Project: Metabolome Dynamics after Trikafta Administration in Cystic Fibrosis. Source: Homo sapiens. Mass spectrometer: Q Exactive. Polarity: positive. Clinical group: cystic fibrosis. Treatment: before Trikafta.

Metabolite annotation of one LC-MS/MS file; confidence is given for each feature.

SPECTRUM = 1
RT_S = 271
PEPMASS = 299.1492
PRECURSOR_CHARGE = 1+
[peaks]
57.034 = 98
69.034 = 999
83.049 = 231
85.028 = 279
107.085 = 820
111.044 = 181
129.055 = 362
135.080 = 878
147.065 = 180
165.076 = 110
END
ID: C15H23O6+; most likely C15H22O6 as [M+H]+. No structure assigned.
Candidates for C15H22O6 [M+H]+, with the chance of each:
0.14 Cc1ccc(C2OCC(O)C(C(O)C(O)CO)O2)cc1C
0.11 Cc1ccc(C2OC(CO)C(O)C(C(O)CO)O2)cc1C
0.05 Cc1ccc(C2OCC(O)C(C(O)C(O)CO)O2)c(C)c1
0.70 not listed
Fragment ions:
165.076 = C6H13O5+
147.065 = C6H11O4+
135.080 = C9H11O+
129.055 = C6H9O3+
111.044 = C6H7O2+
107.085 = C8H11+
85.028 = C4H5O2+
83.049 = C5H7O+
69.034 = C4H5O+
57.034 = C3H5O+

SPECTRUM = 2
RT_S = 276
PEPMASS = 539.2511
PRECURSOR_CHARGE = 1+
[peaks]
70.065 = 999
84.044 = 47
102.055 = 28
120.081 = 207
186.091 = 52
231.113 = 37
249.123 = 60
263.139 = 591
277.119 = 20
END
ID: Composition C28H35N4O7+; not identified further. Likely class: Polypeptides.
Fragment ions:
263.139 = C14H19N2O3+
249.123 = C13H17N2O3+
186.091 = C12H12NO+
120.081 = C8H10N+
84.044 = C4H6NO+
70.065 = C4H8N+

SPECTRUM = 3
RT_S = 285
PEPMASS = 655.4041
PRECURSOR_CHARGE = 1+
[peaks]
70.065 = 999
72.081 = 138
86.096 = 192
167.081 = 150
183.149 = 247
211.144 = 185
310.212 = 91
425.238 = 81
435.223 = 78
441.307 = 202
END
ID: C31H55N6O9+; most likely C31H54N6O9 as [M+H]+. No structure assigned.
Fragment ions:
435.223 = C21H31N4O6+
425.238 = C20H33N4O6+
310.212 = C16H28N3O3+
211.144 = C11H19N2O2+
183.149 = C10H19N2O+
167.081 = C8H11N2O2+
86.096 = C5H12N+
72.081 = C4H10N+
70.065 = C4H8N+

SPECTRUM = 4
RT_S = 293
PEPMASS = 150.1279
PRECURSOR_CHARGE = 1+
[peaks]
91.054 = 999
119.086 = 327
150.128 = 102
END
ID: Composition C10H16N+; not identified further. Likely class: Benzene and substituted derivatives.
Fragment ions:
150.128 = C10H16N+ precursor
119.086 = C9H11+ (CH5N lost)
91.054 = C7H7+ (C3H9N lost)

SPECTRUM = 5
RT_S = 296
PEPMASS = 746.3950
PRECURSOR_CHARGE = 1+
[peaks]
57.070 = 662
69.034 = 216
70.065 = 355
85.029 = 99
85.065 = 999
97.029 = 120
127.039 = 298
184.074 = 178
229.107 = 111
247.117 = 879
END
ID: Composition C36H60NO15+; not identified further. Likely class: Prenol lipids.
Fragment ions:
247.117 = C11H19O6+
229.107 = C11H17O5+
184.074 = C9H12O4+•
127.039 = C6H7O3+
97.029 = C5H5O2+
85.065 = C5H9O+
85.029 = C4H5O2+
69.034 = C4H5O+
57.070 = C4H9+

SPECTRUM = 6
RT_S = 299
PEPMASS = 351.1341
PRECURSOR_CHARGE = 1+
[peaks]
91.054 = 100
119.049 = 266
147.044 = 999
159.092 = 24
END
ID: C20H19N2O4+; most likely C20H18N2O4 as [M+H]+. No structure assigned.
Candidates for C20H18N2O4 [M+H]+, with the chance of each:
0.38 O=C(C=Cc1ccc(O)cc1)NC(Cc1c[nH]c2ccccc12)C(=O)O
0.62 not listed
Fragment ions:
147.044 = C9H7O2+
119.049 = C8H7O+
91.054 = C7H7+

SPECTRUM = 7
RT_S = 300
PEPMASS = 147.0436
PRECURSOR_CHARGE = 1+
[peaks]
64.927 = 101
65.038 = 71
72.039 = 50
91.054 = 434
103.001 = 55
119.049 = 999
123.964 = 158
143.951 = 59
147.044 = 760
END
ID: Composition C9H7O2+; not identified further.
Fragment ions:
147.044 = C9H7O2+ precursor
119.049 = C8H7O+ (CO lost)
91.054 = C7H7+ (C2O2 lost)
65.038 = C5H5+ (C4H2O2 lost)

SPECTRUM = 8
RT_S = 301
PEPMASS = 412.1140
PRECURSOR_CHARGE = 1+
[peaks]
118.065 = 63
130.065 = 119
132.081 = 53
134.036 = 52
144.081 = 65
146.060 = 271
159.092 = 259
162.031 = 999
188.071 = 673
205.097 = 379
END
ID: C20H18N3O7+; most likely C20H17N3O7 as [M+H]+. No structure assigned.
Candidates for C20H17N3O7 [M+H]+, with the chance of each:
0.11 COC(=O)c1cc(C(=O)NC(Cc2c[nH]c3ccccc23)C(=O)O)cc([N+](=O)[O-])c1 (in silico)
0.07 COC(=O)c1cccc([N+](=O)[O-])c1C(=O)NC(Cc1c[nH]c2ccccc12)C(=O)O (in silico)
0.82 not listed
Fragment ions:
205.097 = C11H13N2O2+
188.071 = C11H10NO2+
162.031 = C9H6O3+•
159.092 = C10H11N2+
146.060 = C9H8NO+
144.081 = C10H10N+
132.081 = C9H10N+
130.065 = C9H8N+
118.065 = C8H8N+

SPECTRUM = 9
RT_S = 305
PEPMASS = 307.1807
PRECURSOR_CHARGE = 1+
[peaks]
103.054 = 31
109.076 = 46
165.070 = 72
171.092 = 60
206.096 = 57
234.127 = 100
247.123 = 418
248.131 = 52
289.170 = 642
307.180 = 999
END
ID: Composition C20H23N2O+; not identified further.
Fragment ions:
307.180 = C20H23N2O+ precursor
289.170 = C20H21N2+ (H2O lost)
247.123 = C17H15N2+ (C3H8O lost)
234.127 = C17H16N+ (C3H7NO lost)
206.096 = C15H12N+
171.092 = C11H11N2+
165.070 = C13H9+
109.076 = C6H9N2+
103.054 = C8H7+

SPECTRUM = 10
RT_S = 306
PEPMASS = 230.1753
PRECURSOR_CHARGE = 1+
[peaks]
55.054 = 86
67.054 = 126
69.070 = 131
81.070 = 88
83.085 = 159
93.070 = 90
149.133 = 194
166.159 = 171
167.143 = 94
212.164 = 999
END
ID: C12H24NO3+; most likely C12H23NO3 as [M+H]+. No structure assigned.
Fragment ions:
212.164 = C12H22NO2+ (H2O lost)
167.143 = C11H19O+ (CH5NO2 lost)
166.159 = C11H20N+ (CH2O2 + H2O lost)
149.133 = C11H17+ (CH7NO3 lost)
93.070 = C7H9+
83.085 = C6H11+
81.070 = C6H9+
69.070 = C5H9+
67.054 = C5H7+
55.054 = C4H7+

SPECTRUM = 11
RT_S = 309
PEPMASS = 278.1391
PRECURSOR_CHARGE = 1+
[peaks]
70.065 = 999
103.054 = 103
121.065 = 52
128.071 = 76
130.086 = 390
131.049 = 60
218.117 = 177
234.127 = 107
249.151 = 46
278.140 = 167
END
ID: C15H20NO4+; most likely C15H19NO4 as [M+H]+. No structure assigned. Likely class: Carboxylic acids and derivatives.
Candidates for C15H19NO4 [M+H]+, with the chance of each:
0.21 COC(=O)C1CCCN1C(=O)C(O)Cc1ccccc1 (in silico)
0.79 not listed
Fragment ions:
278.140 = C15H20NO4+ precursor
218.117 = C13H16NO2+ (C2H4O2 lost)
131.049 = C9H7O+
130.086 = C6H12NO2+
128.071 = C6H10NO2+
121.065 = C8H9O+
103.054 = C8H7+
70.065 = C4H8N+

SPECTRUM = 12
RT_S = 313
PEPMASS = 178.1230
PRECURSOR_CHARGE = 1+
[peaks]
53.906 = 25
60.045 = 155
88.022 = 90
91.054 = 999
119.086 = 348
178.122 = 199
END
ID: C11H16NO+; most likely C11H15NO as [M+H]+. No structure assigned. Likely class: Benzene and substituted derivatives.
Candidates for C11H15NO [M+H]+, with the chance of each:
0.17 CC(=O)NC(C)Cc1ccccc1
0.07 N-[(1R)-1-phenylpropyl]acetamide, CCC(NC(C)=O)c1ccccc1
0.76 not listed
Fragment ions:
178.122 = C11H16NO+ precursor
119.086 = C9H11+ (C2H5NO lost)
91.054 = C7H7+ (C4H9NO lost)
60.045 = C2H6NO+

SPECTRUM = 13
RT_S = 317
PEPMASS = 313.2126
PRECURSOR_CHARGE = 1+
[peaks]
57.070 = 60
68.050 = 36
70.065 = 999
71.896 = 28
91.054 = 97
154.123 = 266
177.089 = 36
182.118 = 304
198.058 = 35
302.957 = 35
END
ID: C16H29N2O4+; most likely C16H28N2O4 as [M+H]+. No structure assigned.
Fragment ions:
182.118 = C10H16NO2+
154.123 = C9H16NO+
91.054 = C7H7+
70.065 = C4H8N+
57.070 = C4H9+

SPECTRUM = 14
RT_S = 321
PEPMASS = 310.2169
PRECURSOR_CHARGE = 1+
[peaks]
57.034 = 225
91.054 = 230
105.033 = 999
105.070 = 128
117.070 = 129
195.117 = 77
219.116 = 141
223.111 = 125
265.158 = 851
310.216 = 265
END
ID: Methadone, C21H27NO, [M+H]+, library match (level 2). SMILES CCC(=O)C(CC(C)N(C)C)(c1ccccc1)c1ccccc1. (Benzenoids / Benzene and substituted derivatives).
Fragment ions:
310.216 = C21H28NO+ precursor
265.158 = C19H21O+ (C2H7N lost)
223.111 = C16H15O+ (C5H13N lost)
195.117 = C15H15+
117.070 = C9H9+
105.070 = C8H9+
105.033 = C7H5O+
91.054 = C7H7+
57.034 = C3H5O+

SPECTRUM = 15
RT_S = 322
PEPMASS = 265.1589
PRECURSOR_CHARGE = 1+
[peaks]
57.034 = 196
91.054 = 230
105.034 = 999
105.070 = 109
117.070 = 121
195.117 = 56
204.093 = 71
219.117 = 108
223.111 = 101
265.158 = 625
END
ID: Composition C19H21O+; not identified further. Co-elutes with 14, which gives this ion as a fragment: possibly formed in the source.
Fragment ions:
265.158 = C19H21O+ precursor
223.111 = C16H15O+ (C3H6 lost)
219.117 = C17H15+ (C2H6O lost)
195.117 = C15H15+ (C4H6O lost)
117.070 = C9H9+
105.070 = C8H9+
105.034 = C7H5O+
91.054 = C7H7+
57.034 = C3H5O+

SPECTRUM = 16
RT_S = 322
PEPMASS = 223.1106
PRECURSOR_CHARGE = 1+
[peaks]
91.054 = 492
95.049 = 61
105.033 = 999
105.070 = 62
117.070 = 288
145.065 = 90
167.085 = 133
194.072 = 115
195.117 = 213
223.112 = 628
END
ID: Composition C16H15O+; not identified further.
Fragment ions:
223.112 = C16H15O+ precursor
195.117 = C15H15+ (CO lost)
194.072 = C14H10O+•
167.085 = C13H11+ (C3H4O lost)
145.065 = C10H9O+ (C6H6 lost)
117.070 = C9H9+
105.070 = C8H9+
105.033 = C7H5O+
95.049 = C6H7O+
91.054 = C7H7+

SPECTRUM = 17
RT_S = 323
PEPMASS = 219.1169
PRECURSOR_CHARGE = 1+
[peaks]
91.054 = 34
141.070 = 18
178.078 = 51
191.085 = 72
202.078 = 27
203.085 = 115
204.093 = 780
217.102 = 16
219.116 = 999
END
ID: Composition C17H15+; not identified further.
Fragment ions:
219.116 = C17H15+ precursor
204.093 = C16H12+•
203.085 = C16H11+ (CH4 lost)
191.085 = C15H11+ (C2H4 lost)
91.054 = C7H7+

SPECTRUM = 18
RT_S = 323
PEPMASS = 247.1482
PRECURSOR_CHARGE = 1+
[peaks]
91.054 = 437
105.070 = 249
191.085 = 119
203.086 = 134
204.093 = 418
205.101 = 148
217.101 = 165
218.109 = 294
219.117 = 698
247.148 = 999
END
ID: Composition C19H19+; not identified further.
Fragment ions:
247.148 = C19H19+ precursor
219.117 = C17H15+ (C2H4 lost)
218.109 = C17H14+•
217.101 = C17H13+ (C2H6 lost)
205.101 = C16H13+ (C3H6 lost)
204.093 = C16H12+•
203.086 = C16H11+ (C3H8 lost)
191.085 = C15H11+ (C4H8 lost)
105.070 = C8H9+
91.054 = C7H7+

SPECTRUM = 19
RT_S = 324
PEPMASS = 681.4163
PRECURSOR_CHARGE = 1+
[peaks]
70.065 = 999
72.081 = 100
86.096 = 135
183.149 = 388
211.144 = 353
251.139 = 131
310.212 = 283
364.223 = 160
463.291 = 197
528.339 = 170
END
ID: C33H57N6O9+; most likely C33H56N6O9 as [M+H]+. No structure assigned. Likely class: Carboxylic acids and derivatives.
Fragment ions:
528.339 = C25H46N5O7+
364.223 = C19H30N3O4+
310.212 = C16H28N3O3+
251.139 = C13H19N2O3+
211.144 = C11H19N2O2+
183.149 = C10H19N2O+
86.096 = C5H12N+
72.081 = C4H10N+
70.065 = C4H8N+

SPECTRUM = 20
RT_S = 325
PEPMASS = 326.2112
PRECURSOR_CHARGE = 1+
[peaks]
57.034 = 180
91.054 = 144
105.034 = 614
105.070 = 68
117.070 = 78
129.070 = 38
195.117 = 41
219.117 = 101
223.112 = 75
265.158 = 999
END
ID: Composition C21H28NO2+; not identified further. Likely class: Benzene and substituted derivatives.
Fragment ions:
265.158 = C19H21O+ (C2H7NO lost)
223.112 = C16H15O+
195.117 = C15H15+
117.070 = C9H9+
105.070 = C8H9+
105.034 = C7H5O+
91.054 = C7H7+
57.034 = C3H5O+

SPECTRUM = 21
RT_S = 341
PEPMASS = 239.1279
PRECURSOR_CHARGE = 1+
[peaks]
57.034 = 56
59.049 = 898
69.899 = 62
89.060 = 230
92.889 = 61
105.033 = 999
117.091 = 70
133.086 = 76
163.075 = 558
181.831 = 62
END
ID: C13H19O4+; most likely C13H18O4 as [M+H]+. No structure assigned.
Candidates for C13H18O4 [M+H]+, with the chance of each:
0.14 2-[2-(2-methoxyethoxy)ethoxy]-1-phenylethanone, COCCOCCOCC(=O)c1ccccc1
0.09 1-(2-hydroxypropoxy)propan-2-yl benzoate, CC(O)COCC(C)OC(=O)c1ccccc1
0.77 not listed
Fragment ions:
163.075 = C10H11O2+ (C3H8O2 lost)
133.086 = C6H13O3+
117.091 = C6H13O2+
105.033 = C7H5O+
89.060 = C4H9O2+
59.049 = C3H7O+
57.034 = C3H5O+

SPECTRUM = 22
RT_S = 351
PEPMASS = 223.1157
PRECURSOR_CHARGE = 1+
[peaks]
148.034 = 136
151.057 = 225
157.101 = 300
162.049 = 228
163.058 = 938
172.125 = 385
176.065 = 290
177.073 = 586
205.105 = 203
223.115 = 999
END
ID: C13H19OS+; most likely C13H18OS as [M+H]+. No structure assigned. Likely class: Thiophenols.
Fragment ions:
223.115 = C13H19OS+ precursor
205.105 = C13H17S+ (H2O lost)
177.073 = C11H13S+ (C2H6O lost)
176.065 = C11H12S+•
172.125 = C13H16+•
163.058 = C10H11S+ (C3H8O lost)
162.049 = C10H10S+•
157.101 = C12H13+ (CH6OS lost)
151.057 = C9H11S+ (C4H8O lost)
148.034 = C9H8S+•

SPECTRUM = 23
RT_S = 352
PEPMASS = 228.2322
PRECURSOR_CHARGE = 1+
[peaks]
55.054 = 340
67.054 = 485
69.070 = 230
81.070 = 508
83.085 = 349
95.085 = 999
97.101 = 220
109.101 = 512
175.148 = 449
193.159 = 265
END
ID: Composition C14H30NO+; not identified further.
Fragment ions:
109.101 = C8H13+
97.101 = C7H13+
95.085 = C7H11+
83.085 = C6H11+
81.070 = C6H9+
69.070 = C5H9+
67.054 = C5H7+
55.054 = C4H7+

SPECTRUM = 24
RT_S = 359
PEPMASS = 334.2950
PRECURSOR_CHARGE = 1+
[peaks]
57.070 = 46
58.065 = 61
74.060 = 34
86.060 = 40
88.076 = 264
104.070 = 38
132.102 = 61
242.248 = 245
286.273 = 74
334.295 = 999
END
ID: Composition C18H40NO4+; not identified further. Likely class: Organonitrogen compounds.
Fragment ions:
334.295 = C18H40NO4+ precursor
286.273 = C17H36NO2+ (CH4O2 lost)
242.248 = C15H32NO+ (C3H8O3 lost)
132.102 = C6H14NO2+
104.070 = C4H10NO2+
88.076 = C4H10NO+
86.060 = C4H8NO+
74.060 = C3H8NO+
58.065 = C3H8N+
57.070 = C4H9+

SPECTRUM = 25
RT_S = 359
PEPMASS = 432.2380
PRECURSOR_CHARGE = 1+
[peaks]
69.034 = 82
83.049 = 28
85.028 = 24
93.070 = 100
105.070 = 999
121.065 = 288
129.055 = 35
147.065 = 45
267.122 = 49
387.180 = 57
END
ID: Best ion formula, uncertain: C24H34NO6+.
Fragment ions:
387.180 = C22H27O6+ (C2H7N lost)
267.122 = C14H19O5+
147.065 = C6H11O4+
121.065 = C8H9O+
105.070 = C8H9+
93.070 = C7H9+
69.034 = C4H5O+

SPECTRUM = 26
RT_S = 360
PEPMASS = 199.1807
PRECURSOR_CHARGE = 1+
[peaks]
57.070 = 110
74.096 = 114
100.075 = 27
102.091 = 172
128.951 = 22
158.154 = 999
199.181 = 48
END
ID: Composition C11H23N2O+; not identified further. Likely class: Organic carbonic acids and derivatives.
Fragment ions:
199.181 = C11H23N2O+ precursor
158.154 = C9H20NO+ (C2H3N lost)
102.091 = C5H12NO+ (C6H11N lost)
74.096 = C4H12N+
57.070 = C4H9+

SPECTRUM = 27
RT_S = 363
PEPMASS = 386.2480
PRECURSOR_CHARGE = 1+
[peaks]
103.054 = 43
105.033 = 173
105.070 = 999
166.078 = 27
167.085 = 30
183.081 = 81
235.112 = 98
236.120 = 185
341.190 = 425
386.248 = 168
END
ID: Best ion formula, uncertain: C27H32NO+.
Fragment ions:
386.248 = C27H32NO+ precursor
341.190 = C25H25O+ (C2H7N lost)
236.120 = C17H16O+•
235.112 = C17H15O+
183.081 = C13H11O+
105.070 = C8H9+
105.033 = C7H5O+
103.054 = C8H7+

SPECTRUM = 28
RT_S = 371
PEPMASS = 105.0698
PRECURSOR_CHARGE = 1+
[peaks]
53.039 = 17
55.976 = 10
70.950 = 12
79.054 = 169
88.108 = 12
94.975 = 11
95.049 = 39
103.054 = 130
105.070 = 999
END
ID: Composition C8H9+; not identified further. May be an in-source fragment.
Fragment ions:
105.070 = C8H9+ precursor
79.054 = C6H7+ (C2H2 lost)
53.039 = C4H5+ (C4H4 lost)

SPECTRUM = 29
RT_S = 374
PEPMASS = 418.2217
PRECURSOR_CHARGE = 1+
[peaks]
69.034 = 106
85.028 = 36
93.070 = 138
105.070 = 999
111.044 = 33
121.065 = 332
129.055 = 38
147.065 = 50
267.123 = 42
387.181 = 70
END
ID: Level 4: C22H29N5O2 | [M+Na]+.
Fragment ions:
387.181 = C21H24N4NaO2+ (CH5N lost)
121.065 = C8H9O+
105.070 = C8H9+
93.070 = C7H9+
69.034 = C4H5O+

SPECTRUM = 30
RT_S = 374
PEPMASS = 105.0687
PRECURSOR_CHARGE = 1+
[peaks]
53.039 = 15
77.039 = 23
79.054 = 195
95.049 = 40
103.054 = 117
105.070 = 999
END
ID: Composition C8H9+; not identified further.
Fragment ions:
105.070 = C8H9+ precursor
79.054 = C6H7+ (C2H2 lost)
77.039 = C6H5+ (C2H4 lost)
53.039 = C4H5+ (C4H4 lost)

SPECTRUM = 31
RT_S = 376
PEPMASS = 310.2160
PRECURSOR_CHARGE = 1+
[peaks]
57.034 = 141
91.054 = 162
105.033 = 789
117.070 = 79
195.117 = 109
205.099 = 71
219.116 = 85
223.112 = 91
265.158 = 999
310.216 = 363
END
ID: Composition C21H28NO+; not identified further. Likely class: Benzene and substituted derivatives.
Fragment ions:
310.216 = C21H28NO+ precursor
265.158 = C19H21O+ (C2H7N lost)
223.112 = C16H15O+ (C5H13N lost)
195.117 = C15H15+
117.070 = C9H9+
105.033 = C7H5O+
91.054 = C7H7+
57.034 = C3H5O+

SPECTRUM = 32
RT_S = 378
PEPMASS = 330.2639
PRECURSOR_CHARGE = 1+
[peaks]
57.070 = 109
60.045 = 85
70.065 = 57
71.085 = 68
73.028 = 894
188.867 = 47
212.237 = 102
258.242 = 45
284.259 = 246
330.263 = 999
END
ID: Composition C18H36NO4+; not identified further.
Fragment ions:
330.263 = C18H36NO4+ precursor
284.259 = C17H34NO2+ (CH2O2 lost)
258.242 = C15H32NO2+ (C3H4O2 lost)
212.237 = C14H30N+
73.028 = C3H5O2+
71.085 = C5H11+
70.065 = C4H8N+
60.045 = C2H6NO+
57.070 = C4H9+

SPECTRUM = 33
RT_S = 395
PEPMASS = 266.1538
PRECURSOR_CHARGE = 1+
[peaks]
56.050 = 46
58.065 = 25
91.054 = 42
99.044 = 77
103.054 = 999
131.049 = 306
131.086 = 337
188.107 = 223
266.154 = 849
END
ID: C18H20NO+; most likely C18H19NO as [M+H]+. No structure assigned.
Candidates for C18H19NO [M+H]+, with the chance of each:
0.07 N-(4-methylphenyl)-1-phenylcyclobutane-1-carboxamide, Cc1ccc(NC(=O)C2(c3ccccc3)CCC2)cc1
0.04 3-phenyl-N-(4-propylphenyl)prop-2-enamide, CCCc1ccc(NC(=O)C=Cc2ccccc2)cc1
0.89 not listed
Fragment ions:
266.154 = C18H20NO+ precursor
188.107 = C12H14NO+ (C6H6 lost)
131.086 = C10H11+
131.049 = C9H7O+
103.054 = C8H7+
91.054 = C7H7+
56.050 = C3H6N+

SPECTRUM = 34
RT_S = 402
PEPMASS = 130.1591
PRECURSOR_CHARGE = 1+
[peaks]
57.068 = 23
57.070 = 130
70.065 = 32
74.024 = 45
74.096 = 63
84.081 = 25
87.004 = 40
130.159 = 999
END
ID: Composition C8H20N+; not identified further. Likely class: Organonitrogen compounds.
Fragment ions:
130.159 = C8H20N+ precursor
74.096 = C4H12N+ (C4H8 lost)
57.070 = C4H9+ (C4H11N lost)

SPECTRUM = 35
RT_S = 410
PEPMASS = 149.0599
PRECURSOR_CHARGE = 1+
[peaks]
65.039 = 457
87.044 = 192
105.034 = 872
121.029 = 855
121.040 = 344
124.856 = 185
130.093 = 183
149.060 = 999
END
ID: Composition C9H9O2+; not identified further.
Candidates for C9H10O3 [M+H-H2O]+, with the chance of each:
0.36 Ethyl salicylate, CCOC(=O)c1ccccc1O
0.03 2-Ethoxybenzoic acid, CCOc1ccccc1C(=O)O
0.61 not listed
Fragment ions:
149.060 = C9H9O2+ precursor
121.029 = C7H5O2+ (C2H4 lost)
105.034 = C7H5O+ (C2H4O lost)
65.039 = C5H5+ (C4H4O2 lost)

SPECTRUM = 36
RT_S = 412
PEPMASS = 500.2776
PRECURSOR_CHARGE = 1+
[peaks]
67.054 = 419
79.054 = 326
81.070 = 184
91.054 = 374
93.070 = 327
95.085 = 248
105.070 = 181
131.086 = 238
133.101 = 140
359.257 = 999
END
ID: Level 3: LPE 20:5 | C25H42NO7P | [M+H]+.
Fragment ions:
359.257 = C23H35O3+
133.101 = C10H13+
131.086 = C10H11+
105.070 = C8H9+
95.085 = C7H11+
93.070 = C7H9+
91.054 = C7H7+
81.070 = C6H9+
79.054 = C6H7+
67.054 = C5H7+

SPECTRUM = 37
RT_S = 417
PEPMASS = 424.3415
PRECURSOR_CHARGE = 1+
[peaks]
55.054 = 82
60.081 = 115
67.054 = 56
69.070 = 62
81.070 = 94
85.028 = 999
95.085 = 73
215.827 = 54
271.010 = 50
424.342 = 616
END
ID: Composition C25H46NO4+; not identified further. Likely class: Fatty Acyls.
Fragment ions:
424.342 = C25H46NO4+ precursor
95.085 = C7H11+
85.028 = C4H5O2+
81.070 = C6H9+
69.070 = C5H9+
67.054 = C5H7+
60.081 = C3H10N+
55.054 = C4H7+

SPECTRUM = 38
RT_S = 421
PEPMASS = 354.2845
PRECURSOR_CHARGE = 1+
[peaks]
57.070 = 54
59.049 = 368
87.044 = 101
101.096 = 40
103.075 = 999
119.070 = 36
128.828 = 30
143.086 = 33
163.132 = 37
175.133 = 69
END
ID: C17H40NO6+; most likely C17H36O6 as [M+NH4]+. No structure assigned. Likely class: Organooxygen compounds.
Candidates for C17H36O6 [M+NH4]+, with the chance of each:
0.42 CCCCOCCOCCOCOCCOCCOCCCC
0.58 not listed
Fragment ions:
175.133 = C9H19O3+
103.075 = C5H11O2+
87.044 = C4H7O2+
59.049 = C3H7O+
57.070 = C4H9+
